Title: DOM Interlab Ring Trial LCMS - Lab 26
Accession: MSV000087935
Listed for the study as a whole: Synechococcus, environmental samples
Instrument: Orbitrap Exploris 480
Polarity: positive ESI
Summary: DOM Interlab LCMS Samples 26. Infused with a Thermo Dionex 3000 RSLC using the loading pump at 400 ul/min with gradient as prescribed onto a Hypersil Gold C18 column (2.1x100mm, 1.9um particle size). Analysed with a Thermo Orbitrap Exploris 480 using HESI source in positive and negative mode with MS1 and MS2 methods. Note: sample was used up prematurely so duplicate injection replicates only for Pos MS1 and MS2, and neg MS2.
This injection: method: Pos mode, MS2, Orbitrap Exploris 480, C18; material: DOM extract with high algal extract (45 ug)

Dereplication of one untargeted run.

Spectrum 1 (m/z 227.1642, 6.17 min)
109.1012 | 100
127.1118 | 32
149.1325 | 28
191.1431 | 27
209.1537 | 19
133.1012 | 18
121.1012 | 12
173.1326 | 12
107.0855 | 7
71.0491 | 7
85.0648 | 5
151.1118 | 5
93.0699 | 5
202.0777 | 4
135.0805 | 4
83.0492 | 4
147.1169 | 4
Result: Likely formula C13H22O3 ([M+H]+, ion C13H23O3+). Estimated probability 0.92.
Annotated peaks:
- 71.0491: C4H7O+
- 83.0492: C5H7O+
- 85.0648: C5H9O+
- 93.0699: C7H9+
- 107.0855: C8H11+
- 109.1012: C8H13+
- 127.1118: C8H15O+
- 133.1012: C10H13+ (C3H10O3 lost)
- 147.1169: C11H15+ (C2H8O3 lost)
- 149.1325: C11H17+ (C2H6O3 lost)
- 151.1118: C10H15O+ (C3H8O2 lost)
- 173.1326: C13H17+ (3 H2O lost)
- 191.1431: C13H19O+ (2 H2O lost)
- 209.1537: C13H21O2+ (H2O lost)

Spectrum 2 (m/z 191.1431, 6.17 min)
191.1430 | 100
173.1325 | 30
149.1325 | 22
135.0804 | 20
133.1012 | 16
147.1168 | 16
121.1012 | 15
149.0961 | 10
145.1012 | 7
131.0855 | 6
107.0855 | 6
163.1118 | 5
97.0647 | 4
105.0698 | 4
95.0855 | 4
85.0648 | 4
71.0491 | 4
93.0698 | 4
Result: Composition C13H19O+; not identified further. Estimated probability 1.00. Possibly an in-source product of 1.
Annotated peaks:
- 71.0491: C4H7O+
- 85.0648: C5H9O+
- 93.0698: C7H9+ (C6H10O lost)
- 95.0855: C7H11+ (C6H8O lost)
- 97.0647: C6H9O+ (C7H10 lost)
- 105.0698: C8H9+ (C5H10O lost)
- 107.0855: C8H11+ (C5H8O lost)
- 131.0855: C10H11+ (C3H8O lost)
- 133.1012: C10H13+ (C3H6O lost)
- 135.0804: C9H11O+ (C4H8 lost)
- 145.1012: C11H13+ (C2H6O lost)
- 147.1168: C11H15+ (C2H4O lost)
- 149.0961: C10H13O+ (C3H6 lost)
- 149.1325: C11H17+ (C2H2O lost)
- 163.1118: C11H15O+ (C2H4 lost)
- 173.1325: C13H17+ (H2O lost)
- 191.1430: C13H19O+ precursor

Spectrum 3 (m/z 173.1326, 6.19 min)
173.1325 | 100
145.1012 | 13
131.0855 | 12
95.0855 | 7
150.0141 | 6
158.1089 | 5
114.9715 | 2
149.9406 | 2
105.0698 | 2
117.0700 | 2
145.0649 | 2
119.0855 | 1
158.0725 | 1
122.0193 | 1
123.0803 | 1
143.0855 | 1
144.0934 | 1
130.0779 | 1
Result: Composition C13H17+; not identified further. Estimated probability 1.00.
Annotated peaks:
- 95.0855: C7H11+ (C6H6 lost)
- 105.0698: C8H9+ (C5H8 lost)
- 117.0700: C9H9+ (C4H8 lost)
- 119.0855: C9H11+ (C4H6 lost)
- 131.0855: C10H11+ (C3H6 lost)
- 143.0855: C11H11+ (C2H6 lost)
- 145.1012: C11H13+ (C2H4 lost)
- 158.1089: C12H14+•
- 173.1325: C13H17+ precursor
Possible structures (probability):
- 4,6,7-trimethyl-1,2,3,4-tetrahydronaphthalen-1-ol, Cc1cc2c(cc1C)C(O)CCC2C as [M+H-H2O]+ 0.05
- 2,2,4,7-tetramethyl-1,3-dihydroinden-1-ol, Cc1ccc(C)c2c1CC(C)(C)C2O as [M+H-H2O]+ 0.04
- 1,1,6-Trimethyl-1,2-dihydronaphthalene, Cc1ccc2c(c1)C=CCC2(C)C as [M+H]+ 0.03
- something else 0.88

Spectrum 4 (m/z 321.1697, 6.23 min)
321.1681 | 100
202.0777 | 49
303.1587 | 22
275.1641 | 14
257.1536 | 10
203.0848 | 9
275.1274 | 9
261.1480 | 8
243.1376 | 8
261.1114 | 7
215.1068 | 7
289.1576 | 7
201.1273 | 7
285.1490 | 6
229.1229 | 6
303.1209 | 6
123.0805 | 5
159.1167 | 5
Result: Best formula C18H24O5 as [M+H]+; not identified further.
Annotated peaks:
- 159.1167: C12H15+
- 201.1273: C14H17O+
- 215.1068: C14H15O2+
- 229.1229: C15H17O2+ (C3H8O3 lost)
- 243.1376: C16H19O2+ (C2H6O3 lost)
- 257.1536: C17H21O2+ (CH2O2 + H2O lost)
- 261.1114: C15H17O4+ (C3H8O lost)
- 261.1480: C16H21O3+ (C2H4O2 lost)
- 275.1274: C16H19O4+ (C2H6O lost)
- 275.1641: C17H23O3+ (CH2O2 lost)
- 285.1490: C18H21O3+ (2 H2O lost)
- 303.1587: C18H23O4+ (H2O lost)
- 321.1681: C18H25O5+ precursor

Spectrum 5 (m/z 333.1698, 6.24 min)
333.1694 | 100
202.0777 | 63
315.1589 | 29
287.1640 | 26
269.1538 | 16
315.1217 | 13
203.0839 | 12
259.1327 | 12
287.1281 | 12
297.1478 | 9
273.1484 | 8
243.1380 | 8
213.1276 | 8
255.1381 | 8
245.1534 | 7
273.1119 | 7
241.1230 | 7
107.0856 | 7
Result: Composition C19H25O5+; not identified further. Estimated probability 0.99.
Annotated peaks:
- 107.0856: C8H11+
- 213.1276: C15H17O+
- 241.1230: C16H17O2+ (C3H8O3 lost)
- 243.1380: C16H19O2+ (C3H6O3 lost)
- 245.1534: C16H21O2+ (C3H4O3 lost)
- 255.1381: C17H19O2+ (C2H6O3 lost)
- 259.1327: C16H19O3+ (C3H6O2 lost)
- 269.1538: C18H21O2+ (CH2O2 + H2O lost)
- 273.1119: C16H17O4+ (C3H8O lost)
- 273.1484: C17H21O3+ (C2H4O2 lost)
- 287.1281: C17H19O4+ (C2H6O lost)
- 287.1640: C18H23O3+ (CH2O2 lost)
- 297.1478: C19H21O3+ (2 H2O lost)
- 315.1589: C19H23O4+ (H2O lost)
- 333.1694: C19H25O5+ precursor

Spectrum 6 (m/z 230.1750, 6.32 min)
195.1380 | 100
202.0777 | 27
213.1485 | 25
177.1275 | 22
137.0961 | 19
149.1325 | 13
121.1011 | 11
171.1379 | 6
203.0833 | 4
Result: Likely formula C12H20O3 ([M+NH4]+, ion C12H24NO3+). Class: Lactones. Estimated probability 0.95.
Annotated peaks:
- 137.0961: C9H13O+ (C3H11NO2 lost)
- 149.1325: C11H17+ (CH7NO3 lost)
- 171.1379: C10H19O2+ (C2H5NO lost)
- 177.1275: C12H17O+ (2 H2O + NH3 lost)
- 195.1380: C12H19O2+ (H2O + NH3 lost)
- 213.1485: C12H21O3+ (NH3 lost)

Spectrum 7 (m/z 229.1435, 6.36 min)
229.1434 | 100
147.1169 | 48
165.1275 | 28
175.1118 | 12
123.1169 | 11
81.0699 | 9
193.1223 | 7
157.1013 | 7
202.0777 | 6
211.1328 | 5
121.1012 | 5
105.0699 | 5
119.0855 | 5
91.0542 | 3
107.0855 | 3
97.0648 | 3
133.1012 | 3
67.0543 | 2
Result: Tentative: FA 12:2;O2 (C12H20O4, [M+H]+). Class: fatty acid.
Annotated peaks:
- 67.0543: C5H7+
- 81.0699: C6H9+
- 91.0542: C7H7+
- 97.0648: C6H9O+
- 105.0699: C8H9+
- 107.0855: C8H11+
- 119.0855: C9H11+
- 123.1169: C9H15+
- 133.1012: C10H13+ (C2H8O4 lost)
- 147.1169: C11H15+ (CH6O4 lost)
- 157.1013: C12H13+ (H8O4 lost)
- 165.1275: C11H17O+ (CH2O2 + H2O lost)
- 175.1118: C12H15O+ (3 H2O lost)
- 193.1223: C12H17O2+ (2 H2O lost)
- 229.1434: C12H21O4+ precursor

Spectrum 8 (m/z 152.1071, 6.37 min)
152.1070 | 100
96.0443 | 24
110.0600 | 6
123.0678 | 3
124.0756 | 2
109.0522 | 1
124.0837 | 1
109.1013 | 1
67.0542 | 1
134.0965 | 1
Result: Composition C9H14NO+; not identified further. Estimated probability 1.00.
Annotated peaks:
- 67.0542: C5H7+ (C4H7NO lost)
- 96.0443: C5H6NO+ (C4H8 lost)
- 109.1013: C8H13+ (HNCO lost)
- 110.0600: C6H8NO+ (C3H6 lost)
- 124.0756: C7H10NO+ (C2H4 lost)
- 134.0965: C9H12N+ (H2O lost)
- 152.1070: C9H14NO+ precursor

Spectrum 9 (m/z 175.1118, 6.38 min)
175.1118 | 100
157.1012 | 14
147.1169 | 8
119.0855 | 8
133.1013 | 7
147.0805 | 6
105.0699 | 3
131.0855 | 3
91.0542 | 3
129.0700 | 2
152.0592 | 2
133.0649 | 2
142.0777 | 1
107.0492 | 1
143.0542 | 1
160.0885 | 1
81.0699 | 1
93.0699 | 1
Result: Composition C12H15O+; not identified further. Possibly formed in the source. Estimated probability 1.00.
Annotated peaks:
- 81.0699: C6H9+ (C6H6O lost)
- 91.0542: C7H7+ (C5H8O lost)
- 93.0699: C7H9+ (C5H6O lost)
- 105.0699: C8H9+ (C4H6O lost)
- 107.0492: C7H7O+ (C5H8 lost)
- 119.0855: C9H11+ (C3H4O lost)
- 129.0700: C10H9+ (C2H6O lost)
- 131.0855: C10H11+ (C2H4O lost)
- 133.0649: C9H9O+ (C3H6 lost)
- 133.1013: C10H13+ (C2H2O lost)
- 142.0777: C11H10+•
- 147.0805: C10H11O+ (C2H4 lost)
- 147.1169: C11H15+ (CO lost)
- 157.1012: C12H13+ (H2O lost)
- 175.1118: C12H15O+ precursor

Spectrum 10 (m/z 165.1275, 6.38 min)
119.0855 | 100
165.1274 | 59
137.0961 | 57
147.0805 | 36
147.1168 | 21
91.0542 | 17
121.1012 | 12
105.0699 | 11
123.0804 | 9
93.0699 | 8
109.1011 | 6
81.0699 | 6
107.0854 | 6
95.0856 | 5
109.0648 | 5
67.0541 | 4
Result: Composition C11H17O+; not identified further. Estimated probability 1.00. May be an in-source fragment of 7.
Annotated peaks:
- 67.0541: C5H7+ (C6H10O lost)
- 81.0699: C6H9+ (C5H8O lost)
- 91.0542: C7H7+ (C4H10O lost)
- 93.0699: C7H9+ (C4H8O lost)
- 95.0856: C7H11+ (C4H6O lost)
- 105.0699: C8H9+ (C3H8O lost)
- 107.0854: C8H11+ (C3H6O lost)
- 109.0648: C7H9O+ (C4H8 lost)
- 109.1011: C8H13+ (C3H4O lost)
- 119.0855: C9H11+ (C2H6O lost)
- 137.0961: C9H13O+ (C2H4 lost)
- 147.1168: C11H15+ (H2O lost)
- 165.1274: C11H17O+ precursor

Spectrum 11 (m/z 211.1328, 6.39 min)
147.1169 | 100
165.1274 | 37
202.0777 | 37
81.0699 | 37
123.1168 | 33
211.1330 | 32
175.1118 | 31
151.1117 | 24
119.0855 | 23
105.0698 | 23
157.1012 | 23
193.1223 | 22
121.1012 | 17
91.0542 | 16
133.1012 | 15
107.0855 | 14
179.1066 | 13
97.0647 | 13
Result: Composition C12H19O3+; not identified further. Estimated probability 1.00.
Annotated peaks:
- 81.0699: C6H9+
- 91.0542: C7H7+
- 97.0647: C6H9O+
- 105.0698: C8H9+
- 107.0855: C8H11+
- 119.0855: C9H11+ (C3H8O3 lost)
- 123.1168: C9H15+ (C3H4O3 lost)
- 133.1012: C10H13+ (C2H6O3 lost)
- 147.1169: C11H15+ (CH2O2 + H2O lost)
- 151.1117: C10H15O+ (C2H4O2 lost)
- 157.1012: C12H13+ (3 H2O lost)
- 165.1274: C11H17O+ (CH2O2 lost)
- 175.1118: C12H15O+ (2 H2O lost)
- 179.1066: C11H15O2+ (CH4O lost)
- 193.1223: C12H17O2+ (H2O lost)
- 211.1330: C12H19O3+ precursor

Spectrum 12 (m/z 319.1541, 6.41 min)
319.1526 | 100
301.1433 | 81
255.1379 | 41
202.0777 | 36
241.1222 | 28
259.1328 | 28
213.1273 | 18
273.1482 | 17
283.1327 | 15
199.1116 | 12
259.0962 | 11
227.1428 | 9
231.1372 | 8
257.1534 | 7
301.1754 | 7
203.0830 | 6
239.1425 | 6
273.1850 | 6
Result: Composition C18H23O5+; not identified further. Estimated probability 1.00.
Annotated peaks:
- 199.1116: C14H15O+
- 213.1273: C15H17O+
- 227.1428: C16H19O+ (C2H4O4 lost)
- 231.1372: C15H19O2+ (C3H4O3 lost)
- 239.1425: C17H19O+ (CH4O4 lost)
- 241.1222: C16H17O2+ (C2H6O3 lost)
- 255.1379: C17H19O2+ (CH2O2 + H2O lost)
- 257.1534: C17H21O2+ (CH2O3 lost)
- 259.0962: C15H15O4+ (C3H8O lost)
- 259.1328: C16H19O3+ (C2H4O2 lost)
- 273.1482: C17H21O3+ (CH2O2 lost)
- 283.1327: C18H19O3+ (2 H2O lost)
- 301.1433: C18H21O4+ (H2O lost)
- 319.1526: C18H23O5+ precursor

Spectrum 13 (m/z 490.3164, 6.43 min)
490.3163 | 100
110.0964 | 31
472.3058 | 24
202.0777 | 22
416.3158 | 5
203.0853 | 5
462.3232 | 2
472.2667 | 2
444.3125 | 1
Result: Composition C28H44NO6+; not identified further. Estimated probability 1.00.
Annotated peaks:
- 110.0964: C7H12N+
- 416.3158: C26H42NO3+ (C2H2O3 lost)
- 472.3058: C28H42NO5+ (H2O lost)
- 490.3163: C28H44NO6+ precursor

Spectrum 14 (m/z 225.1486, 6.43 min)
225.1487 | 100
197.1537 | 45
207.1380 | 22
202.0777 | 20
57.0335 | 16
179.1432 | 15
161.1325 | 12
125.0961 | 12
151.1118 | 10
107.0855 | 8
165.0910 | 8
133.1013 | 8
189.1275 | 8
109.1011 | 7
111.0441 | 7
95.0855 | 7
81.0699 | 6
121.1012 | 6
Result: Composition C13H21O3+; not identified further. Estimated probability 0.99.
Annotated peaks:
- 57.0335: C3H5O+
- 81.0699: C6H9+
- 95.0855: C7H11+
- 107.0855: C8H11+
- 109.1011: C8H13+
- 111.0441: C6H7O2+
- 125.0961: C8H13O+
- 133.1013: C10H13+ (C3H8O3 lost)
- 151.1118: C10H15O+ (C3H6O2 lost)
- 161.1325: C12H17+ (CH2O2 + H2O lost)
- 165.0910: C10H13O2+ (C3H8O lost)
- 179.1432: C12H19O+ (CH2O2 lost)
- 189.1275: C13H17O+ (2 H2O lost)
- 197.1537: C12H21O2+ (CO lost)
- 207.1380: C13H19O2+ (H2O lost)
- 225.1487: C13H21O3+ precursor

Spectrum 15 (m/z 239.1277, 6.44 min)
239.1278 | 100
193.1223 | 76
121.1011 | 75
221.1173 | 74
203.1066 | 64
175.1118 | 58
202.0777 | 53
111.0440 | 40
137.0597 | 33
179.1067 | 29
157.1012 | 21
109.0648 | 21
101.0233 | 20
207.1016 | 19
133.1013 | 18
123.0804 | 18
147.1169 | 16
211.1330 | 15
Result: Composition C13H19O4+; not identified further. Estimated probability 1.00.
Annotated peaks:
- 101.0233: C4H5O3+
- 109.0648: C7H9O+
- 111.0440: C6H7O2+
- 133.1013: C10H13+
- 137.0597: C8H9O2+
- 147.1169: C11H15+ (C2H4O4 lost)
- 157.1012: C12H13+ (CH6O4 lost)
- 175.1118: C12H15O+ (CH2O2 + H2O lost)
- 179.1067: C11H15O2+ (C2H4O2 lost)
- 193.1223: C12H17O2+ (CH2O2 lost)
- 203.1066: C13H15O2+ (2 H2O lost)
- 207.1016: C12H15O3+ (CH4O lost)
- 211.1330: C12H19O3+ (CO lost)
- 221.1173: C13H17O3+ (H2O lost)
- 239.1278: C13H19O4+ precursor

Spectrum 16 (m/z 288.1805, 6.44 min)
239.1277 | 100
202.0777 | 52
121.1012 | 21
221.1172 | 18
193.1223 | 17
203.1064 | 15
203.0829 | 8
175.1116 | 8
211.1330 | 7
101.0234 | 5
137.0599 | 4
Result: Likely formula C14H22O5 ([M+NH4]+, ion C14H26NO5+). Estimated probability 0.98.
Annotated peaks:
- 101.0234: C4H5O3+
- 137.0599: C8H9O2+
- 175.1116: C12H15O+
- 193.1223: C12H17O2+ (C2H9NO3 lost)
- 203.1064: C13H15O2+ (CH11NO3 lost)
- 211.1330: C12H19O3+ (C2H7NO2 lost)
- 221.1172: C13H17O3+ (CH9NO2 lost)
- 239.1277: C13H19O4+ (CH7NO lost)

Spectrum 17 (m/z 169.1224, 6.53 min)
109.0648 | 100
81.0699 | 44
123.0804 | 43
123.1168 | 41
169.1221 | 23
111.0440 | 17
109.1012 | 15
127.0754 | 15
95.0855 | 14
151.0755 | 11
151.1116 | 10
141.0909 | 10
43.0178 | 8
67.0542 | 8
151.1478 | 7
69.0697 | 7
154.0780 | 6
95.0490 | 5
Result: Composition C10H17O2+; not identified further. Estimated probability 1.00.
Annotated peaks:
- 43.0178: C2H3O+
- 67.0542: C5H7+
- 69.0697: C5H9+
- 81.0699: C6H9+ (C4H8O2 lost)
- 95.0490: C6H7O+ (C4H10O lost)
- 95.0855: C7H11+ (C3H6O2 lost)
- 109.0648: C7H9O+ (C3H8O lost)
- 109.1012: C8H13+ (C2H4O2 lost)
- 111.0440: C6H7O2+ (C4H10 lost)
- 123.1168: C9H15+ (CH2O2 lost)
- 127.0754: C7H11O2+ (C3H6 lost)
- 141.0909: C8H13O2+ (C2H4 lost)
- 151.1116: C10H15O+ (H2O lost)
- 169.1221: C10H17O2+ precursor

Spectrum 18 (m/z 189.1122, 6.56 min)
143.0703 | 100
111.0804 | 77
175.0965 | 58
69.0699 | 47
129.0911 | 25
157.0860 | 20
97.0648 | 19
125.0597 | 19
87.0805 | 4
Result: Likely formula C9H16O4 ([M+H]+, ion C9H17O4+). Estimated probability 0.98.
Annotated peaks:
- 69.0699: C5H9+
- 87.0805: C5H11O+
- 97.0648: C6H9O+ (C3H8O3 lost)
- 111.0804: C7H11O+ (C2H6O3 lost)
- 125.0597: C7H9O2+ (C2H8O2 lost)
- 129.0911: C7H13O2+ (C2H4O2 lost)
- 143.0703: C7H11O3+ (C2H6O lost)
- 157.0860: C8H13O3+ (CH4O lost)
- 175.0965: C8H15O4+ (CH2 lost)

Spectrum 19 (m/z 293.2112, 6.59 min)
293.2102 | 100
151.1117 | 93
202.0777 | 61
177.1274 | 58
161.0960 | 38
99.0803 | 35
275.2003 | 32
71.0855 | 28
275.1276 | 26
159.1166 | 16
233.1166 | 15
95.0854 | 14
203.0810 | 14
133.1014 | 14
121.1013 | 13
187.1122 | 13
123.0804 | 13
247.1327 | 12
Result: Composition C18H29O3+; not identified further. Estimated probability 1.00.
Annotated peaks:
- 71.0855: C5H11+
- 95.0854: C7H11+
- 99.0803: C6H11O+
- 133.1014: C10H13+
- 151.1117: C10H15O+
- 159.1166: C12H15+
- 161.0960: C11H13O+
- 177.1274: C12H17O+
- 275.2003: C18H27O2+ (H2O lost)
- 293.2102: C18H29O3+ precursor

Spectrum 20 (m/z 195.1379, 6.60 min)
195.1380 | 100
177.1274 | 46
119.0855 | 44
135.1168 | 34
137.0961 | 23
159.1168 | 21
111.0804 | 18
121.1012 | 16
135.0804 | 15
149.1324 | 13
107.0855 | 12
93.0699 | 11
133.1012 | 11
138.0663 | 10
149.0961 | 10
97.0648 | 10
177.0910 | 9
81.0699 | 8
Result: Composition C12H19O2+; not identified further. Estimated probability 1.00.
Annotated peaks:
- 81.0699: C6H9+
- 93.0699: C7H9+
- 97.0648: C6H9O+ (C6H10O lost)
- 107.0855: C8H11+ (C4H8O2 lost)
- 111.0804: C7H11O+ (C5H8O lost)
- 119.0855: C9H11+ (C3H8O2 lost)
- 133.1012: C10H13+ (C2H6O2 lost)
- 135.0804: C9H11O+ (C3H8O lost)
- 135.1168: C10H15+ (C2H4O2 lost)
- 137.0961: C9H13O+ (C3H6O lost)
- 149.0961: C10H13O+ (C2H6O lost)
- 149.1324: C11H17+ (CH2O2 lost)
- 159.1168: C12H15+ (2 H2O lost)
- 177.1274: C12H17O+ (H2O lost)
- 195.1380: C12H19O2+ precursor

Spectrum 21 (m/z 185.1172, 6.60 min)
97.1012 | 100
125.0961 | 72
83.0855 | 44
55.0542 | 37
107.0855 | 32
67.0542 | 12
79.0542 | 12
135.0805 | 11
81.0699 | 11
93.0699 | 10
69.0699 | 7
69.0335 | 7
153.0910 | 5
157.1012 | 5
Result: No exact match. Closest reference: Azelaic acid, O=C(O)CCCCCCCC(=O)O ([M+H-H2O]+ 171.1016), shifted by +14.0157 (+CH2). Ion formula C10H17O3+. Probably one more CH2 (methylated form or homolog); the site is not known. The scaffold is a hypothesis.
Annotated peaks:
- 55.0542: C4H7+
- 67.0542: C5H7+
- 69.0335: C4H5O+
- 69.0699: C5H9+
- 79.0542: C6H7+
- 81.0699: C6H9+
- 83.0855: C6H11+
- 93.0699: C7H9+ (C3H8O3 lost)
- 97.1012: C7H13+ (C3H4O3 lost)
- 107.0855: C8H11+ (C2H6O3 lost)
- 125.0961: C8H13O+ (C2H4O2 lost)
- 135.0805: C9H11O+ (CH6O2 lost)

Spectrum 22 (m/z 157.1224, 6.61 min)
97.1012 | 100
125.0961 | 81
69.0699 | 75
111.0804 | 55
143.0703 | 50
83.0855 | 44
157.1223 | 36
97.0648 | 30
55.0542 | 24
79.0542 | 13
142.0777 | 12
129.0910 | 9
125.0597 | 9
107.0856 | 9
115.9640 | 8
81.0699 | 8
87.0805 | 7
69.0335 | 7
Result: Composition C9H17O2+; not identified further. Estimated probability 1.00.
Annotated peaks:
- 55.0542: C4H7+
- 69.0335: C4H5O+ (C5H12O lost)
- 69.0699: C5H9+ (C4H8O2 lost)
- 79.0542: C6H7+ (C3H10O2 lost)
- 81.0699: C6H9+ (C3H8O2 lost)
- 83.0855: C6H11+ (C3H6O2 lost)
- 87.0805: C5H11O+ (C4H6O lost)
- 97.0648: C6H9O+ (C3H8O lost)
- 97.1012: C7H13+ (C2H4O2 lost)
- 107.0856: C8H11+ (CH6O2 lost)
- 111.0804: C7H11O+ (C2H6O lost)
- 125.0961: C8H13O+ (CH4O lost)
- 129.0910: C7H13O2+ (C2H4 lost)
- 157.1223: C9H17O2+ precursor

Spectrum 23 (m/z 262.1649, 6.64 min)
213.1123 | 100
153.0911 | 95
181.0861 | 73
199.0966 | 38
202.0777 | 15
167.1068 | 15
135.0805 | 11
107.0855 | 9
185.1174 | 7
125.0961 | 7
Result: Likely formula C12H20O5 ([M+NH4]+, ion C12H24NO5+). Estimated probability 0.99.
Annotated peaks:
- 107.0855: C8H11+
- 125.0961: C8H13O+
- 135.0805: C9H11O+
- 153.0911: C9H13O2+
- 167.1068: C10H15O2+ (C2H9NO3 lost)
- 181.0861: C10H13O3+ (C2H11NO2 lost)
- 185.1174: C10H17O3+ (C2H7NO2 lost)
- 199.0966: C10H15O4+ (C2H9NO lost)
- 213.1123: C11H17O4+ (CH7NO lost)
Possible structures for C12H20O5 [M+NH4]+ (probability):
- dimethyl 4-oxodecanedioate, COC(=O)CCCCCC(=O)CCC(=O)OC 0.42
- dimethyl 5-oxodecanedioate, COC(=O)CCCCC(=O)CCCC(=O)OC 0.04
- something else 0.54

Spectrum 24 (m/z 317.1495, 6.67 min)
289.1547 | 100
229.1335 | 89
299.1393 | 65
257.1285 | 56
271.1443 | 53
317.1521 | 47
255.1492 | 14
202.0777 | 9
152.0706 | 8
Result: Likely formula C17H20N2O4 ([M+H]+, ion C17H21N2O4+). Class: Tetrapyrroles and derivatives. Estimated probability 0.86.
Annotated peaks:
- 152.0706: C8H10NO2+
- 229.1335: C14H17N2O+ (C3H4O3 lost)
- 255.1492: C16H19N2O+ (CH2O3 lost)
- 257.1285: C15H17N2O2+ (C2H4O2 lost)
- 271.1443: C16H19N2O2+ (CH2O2 lost)
- 289.1547: C16H21N2O3+ (CO lost)
- 299.1393: C17H19N2O3+ (H2O lost)
- 317.1521: C17H21N2O4+ precursor
Possible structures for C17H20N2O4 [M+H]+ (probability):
- CCC1=C(C)C(=O)NC1=Cc1[nH]c(C=O)c(CCC(=O)O)c1C (in silico) 0.11
- CCC1=C(C)C(=Cc2[nH]c(C=O)c(CCC(=O)O)c2C)NC1=O (in silico) 0.05
- something else 0.84

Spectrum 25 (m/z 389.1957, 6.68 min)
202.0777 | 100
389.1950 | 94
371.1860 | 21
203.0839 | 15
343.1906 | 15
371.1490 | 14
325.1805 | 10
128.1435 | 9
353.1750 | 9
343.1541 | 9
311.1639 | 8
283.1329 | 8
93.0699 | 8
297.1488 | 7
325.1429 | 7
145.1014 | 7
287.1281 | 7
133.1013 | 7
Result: Composition C22H29O6+; not identified further. Estimated probability 0.99.
Annotated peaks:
- 93.0699: C7H9+
- 133.1013: C10H13+
- 145.1014: C11H13+
- 283.1329: C18H19O3+
- 287.1281: C17H19O4+
- 297.1488: C19H21O3+ (C3H8O3 lost)
- 311.1639: C20H23O3+ (C2H6O3 lost)
- 325.1429: C20H21O4+ (C2H8O2 lost)
- 325.1805: C21H25O3+ (CH2O2 + H2O lost)
- 343.1541: C20H23O5+ (C2H6O lost)
- 343.1906: C21H27O4+ (CH2O2 lost)
- 353.1750: C22H25O4+ (2 H2O lost)
- 371.1860: C22H27O5+ (H2O lost)
- 389.1950: C22H29O6+ precursor

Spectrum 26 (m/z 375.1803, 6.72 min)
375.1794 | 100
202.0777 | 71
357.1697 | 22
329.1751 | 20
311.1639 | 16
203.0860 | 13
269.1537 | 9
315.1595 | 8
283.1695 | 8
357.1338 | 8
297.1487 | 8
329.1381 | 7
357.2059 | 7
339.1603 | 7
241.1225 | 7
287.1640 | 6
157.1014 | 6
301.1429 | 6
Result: Composition C21H27O6+; not identified further. Estimated probability 0.99.
Annotated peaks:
- 157.1014: C12H13+
- 241.1225: C16H17O2+
- 269.1537: C18H21O2+
- 283.1695: C19H23O2+ (C2H4O4 lost)
- 287.1640: C18H23O3+ (C3H4O3 lost)
- 297.1487: C19H21O3+ (C2H6O3 lost)
- 301.1429: C18H21O4+ (C3H6O2 lost)
- 311.1639: C20H23O3+ (CH2O2 + H2O lost)
- 315.1595: C19H23O4+ (C2H4O2 lost)
- 329.1381: C19H21O5+ (C2H6O lost)
- 329.1751: C20H25O4+ (CH2O2 lost)
- 357.1697: C21H25O5+ (H2O lost)
- 375.1794: C21H27O6+ precursor

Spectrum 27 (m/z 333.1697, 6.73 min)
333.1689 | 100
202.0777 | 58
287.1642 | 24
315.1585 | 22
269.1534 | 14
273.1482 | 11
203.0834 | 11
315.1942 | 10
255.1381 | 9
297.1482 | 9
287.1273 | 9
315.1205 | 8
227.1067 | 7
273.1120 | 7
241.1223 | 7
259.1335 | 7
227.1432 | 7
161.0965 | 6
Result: Composition C19H25O5+; not identified further. Estimated probability 0.99.
Annotated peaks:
- 161.0965: C11H13O+
- 227.1067: C15H15O2+
- 227.1432: C16H19O+
- 241.1223: C16H17O2+ (C3H8O3 lost)
- 255.1381: C17H19O2+ (C2H6O3 lost)
- 259.1335: C16H19O3+ (C3H6O2 lost)
- 269.1534: C18H21O2+ (CH2O2 + H2O lost)
- 273.1120: C16H17O4+ (C3H8O lost)
- 273.1482: C17H21O3+ (C2H4O2 lost)
- 287.1273: C17H19O4+ (C2H6O lost)
- 287.1642: C18H23O3+ (CH2O2 lost)
- 297.1482: C19H21O3+ (2 H2O lost)
- 315.1585: C19H23O4+ (H2O lost)
- 333.1689: C19H25O5+ precursor

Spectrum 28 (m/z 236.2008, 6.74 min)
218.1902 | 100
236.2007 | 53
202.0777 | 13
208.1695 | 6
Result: Likely formula C15H25NO ([M+H]+, ion C15H26NO+). Estimated probability 0.74.
Annotated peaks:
- 208.1695: C13H22NO+ (C2H4 lost)
- 218.1902: C15H24N+ (H2O lost)
- 236.2007: C15H26NO+ precursor

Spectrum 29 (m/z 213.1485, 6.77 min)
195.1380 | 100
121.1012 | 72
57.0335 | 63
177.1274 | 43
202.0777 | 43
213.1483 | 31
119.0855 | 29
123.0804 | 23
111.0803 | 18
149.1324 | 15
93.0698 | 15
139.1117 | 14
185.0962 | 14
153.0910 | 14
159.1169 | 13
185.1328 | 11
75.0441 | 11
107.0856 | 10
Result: Composition C12H21O3+; not identified further. Estimated probability 1.00.
Annotated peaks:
- 57.0335: C3H5O+
- 75.0441: C3H7O2+
- 93.0698: C7H9+
- 107.0856: C8H11+
- 111.0803: C7H11O+
- 119.0855: C9H11+ (C3H10O3 lost)
- 139.1117: C9H15O+ (C3H6O2 lost)
- 149.1324: C11H17+ (CH2O2 + H2O lost)
- 153.0910: C9H13O2+ (C3H8O lost)
- 159.1169: C12H15+ (3 H2O lost)
- 177.1274: C12H17O+ (2 H2O lost)
- 195.1380: C12H19O2+ (H2O lost)
- 213.1483: C12H21O3+ precursor
